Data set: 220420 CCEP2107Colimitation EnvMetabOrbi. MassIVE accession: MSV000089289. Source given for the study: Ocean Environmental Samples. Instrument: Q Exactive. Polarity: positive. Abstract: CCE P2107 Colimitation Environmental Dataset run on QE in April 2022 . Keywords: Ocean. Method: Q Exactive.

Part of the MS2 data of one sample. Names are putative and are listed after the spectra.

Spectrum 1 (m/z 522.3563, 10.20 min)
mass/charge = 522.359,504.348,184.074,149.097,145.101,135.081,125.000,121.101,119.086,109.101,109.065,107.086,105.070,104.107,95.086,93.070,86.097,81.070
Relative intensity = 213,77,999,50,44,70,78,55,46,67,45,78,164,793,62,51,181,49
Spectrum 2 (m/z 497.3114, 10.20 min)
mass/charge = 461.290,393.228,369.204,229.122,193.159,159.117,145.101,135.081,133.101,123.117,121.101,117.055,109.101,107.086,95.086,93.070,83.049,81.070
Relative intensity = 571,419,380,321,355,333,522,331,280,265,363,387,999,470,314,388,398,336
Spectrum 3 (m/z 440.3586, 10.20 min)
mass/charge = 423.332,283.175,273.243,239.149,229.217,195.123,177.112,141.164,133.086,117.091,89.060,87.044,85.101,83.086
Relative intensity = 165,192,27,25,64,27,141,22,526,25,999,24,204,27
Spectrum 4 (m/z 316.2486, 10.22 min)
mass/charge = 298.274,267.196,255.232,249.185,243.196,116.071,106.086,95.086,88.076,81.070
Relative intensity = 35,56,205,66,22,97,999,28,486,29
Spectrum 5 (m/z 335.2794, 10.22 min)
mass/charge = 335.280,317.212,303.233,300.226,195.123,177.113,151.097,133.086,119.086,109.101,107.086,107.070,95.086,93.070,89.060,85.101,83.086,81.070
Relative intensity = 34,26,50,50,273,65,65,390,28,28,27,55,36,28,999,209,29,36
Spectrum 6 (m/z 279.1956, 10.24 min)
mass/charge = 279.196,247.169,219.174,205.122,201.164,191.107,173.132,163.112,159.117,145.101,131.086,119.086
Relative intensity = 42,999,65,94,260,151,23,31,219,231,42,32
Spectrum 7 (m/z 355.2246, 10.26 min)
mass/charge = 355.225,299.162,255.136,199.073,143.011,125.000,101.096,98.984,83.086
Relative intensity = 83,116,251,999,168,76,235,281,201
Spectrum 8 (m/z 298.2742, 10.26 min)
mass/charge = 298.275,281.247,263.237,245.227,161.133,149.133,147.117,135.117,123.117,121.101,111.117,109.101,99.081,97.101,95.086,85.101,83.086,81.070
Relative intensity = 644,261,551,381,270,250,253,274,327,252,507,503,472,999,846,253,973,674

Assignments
1 (522.3563): [M+H]+ of LPC 18:1, C26H52NO7P (rule-based lipid annotation).
Peak formulas, by exact mass: 522.359 C26H53NO7P+ precursor; 184.074 C5H15NO4P+; 149.097 C10H13O+; 145.101 C11H13+; 135.081 C9H11O+; 125.000 C2H6O4P+; 121.101 C9H13+; 119.086 C9H11+; 109.101 C8H13+; 109.065 C7H9O+; 107.086 C8H11+; 105.070 C8H9+; 104.107 C5H14NO+; 95.086 C7H11+; 93.070 C7H9+; 86.097 C5H12N+; 81.070 C6H9+
2 (497.3114): Ion formula C27H45O8+; adduct and structure open.
Peak formulas, by exact mass: 461.290 C27H41O6+ (2 H2O lost); 393.228 C22H33O6+; 229.122 C15H17O2+; 193.159 C13H21O+; 159.117 C12H15+; 145.101 C11H13+; 135.081 C9H11O+; 133.101 C10H13+; 123.117 C9H15+; 121.101 C9H13+; 117.055 C5H9O3+; 109.101 C8H13+; 107.086 C8H11+; 95.086 C7H11+; 93.070 C7H9+; 83.049 C5H7O+; 81.070 C6H9+
3 (440.3586): Likely formula C22H46O7 ([M+NH4]+, ion C22H50NO7+). Likely class: Organooxygen compounds.
Candidates for C22H46O7 [M+NH4]+, with the chance of each: CCCCCCCCCCOCCOCCOCCOCCOCCOCCO 0.45; CC(C)CCCCCCCOCCOCCOCCOCCOCCOCCO 0.06; other 0.49
Peak formulas, by exact mass: 423.332 C22H47O7+ (NH3 lost); 283.175 C12H27O7+; 229.217 C14H29O2+; 177.112 C8H17O4+; 133.086 C6H13O3+; 89.060 C4H9O2+; 85.101 C6H13+
4 (316.2486): Ion formula C17H34NO4+; adduct and structure open. Estimated probability 1.00.
Peak formulas, by exact mass: 267.196 C16H27O3+ (CH7NO lost); 255.232 C16H31O2+ (CH3NO2 lost); 249.185 C16H25O2+ (CH9NO2 lost); 116.071 C5H10NO2+; 106.086 C4H12NO2+; 88.076 C4H10NO+
5 (335.2794): Likely formula C18H38O5 ([M+H]+, ion C18H39O5+). Likely class: Organooxygen compounds.
Candidates for C18H38O5 [M+H]+, with the chance of each: 2-[2-[2-(2-decoxyethoxy)ethoxy]ethoxy]ethanol, CCCCCCCCCCOCCOCCOCCOCCO 0.30; 2-[2-[2-[2-(3-methylnonoxy)ethoxy]ethoxy]ethoxy]ethanol, CCCCCCC(C)CCOCCOCCOCCOCCO 0.07; 2-[2-[2-[2-(8-methylnonoxy)ethoxy]ethoxy]ethoxy]ethanol, CC(C)CCCCCCCOCCOCCOCCOCCO 0.06; 2-[2-[2-[2-(7-methylnonoxy)ethoxy]ethoxy]ethoxy]ethanol, CCC(C)CCCCCCOCCOCCOCCOCCO 0.03; other 0.54
Peak formulas, by exact mass: 335.280 C18H39O5+ precursor; 195.123 C8H19O5+; 151.097 C6H15O4+; 107.070 C4H11O3+; 85.101 C6H13+
6 (279.1956): Ion formula C17H27O3+; adduct and structure open. Estimated probability 1.00.
Peak formulas, by exact mass: 279.196 C17H27O3+ precursor; 247.169 C16H23O2+ (CH4O lost); 219.174 C15H23O+ (C2H4O2 lost); 205.122 C13H17O2+ (C4H10O lost); 201.164 C15H21+ (C2H6O3 lost); 191.107 C12H15O2+ (C5H12O lost); 159.117 C12H15+; 145.101 C11H13+; 131.086 C10H11+
7 (355.2246): Likely formula C16H35O6P ([M+H]+, ion C16H36O6P+). Estimated probability 0.99.
Candidates for C16H35O6P [M+H]+, with the chance of each: CCCCOCCOP(=O)(OCCCC)OCCOCCCC (in silico) 0.22; other 0.78
Peak formulas, by exact mass: 355.225 C16H36O6P+ precursor; 299.162 C12H28O6P+ (C4H8 lost); 255.136 C10H24O5P+; 199.073 C6H16O5P+; 143.011 C2H8O5P+; 125.000 C2H6O4P+; 101.096 C6H13O+; 98.984 H4O4P+; 83.086 C6H11+
8 (298.2742): Ion formula C18H36NO2+; adduct and structure open. Likely class: Fatty Acyls.
Peak formulas, by exact mass: 298.275 C18H36NO2+ precursor; 281.247 C18H33O2+ (NH3 lost); 263.237 C18H31O+ (H2O + NH3 lost); 245.227 C18H29+ (2 H2O + NH3 lost); 161.133 C12H17+; 149.133 C11H17+; 147.117 C11H15+; 135.117 C10H15+; 123.117 C9H15+; 121.101 C9H13+; 111.117 C8H15+; 109.101 C8H13+; 99.081 C6H11O+; 97.101 C7H13+; 95.086 C7H11+; 85.101 C6H13+; 83.086 C6H11+; 81.070 C6H9+
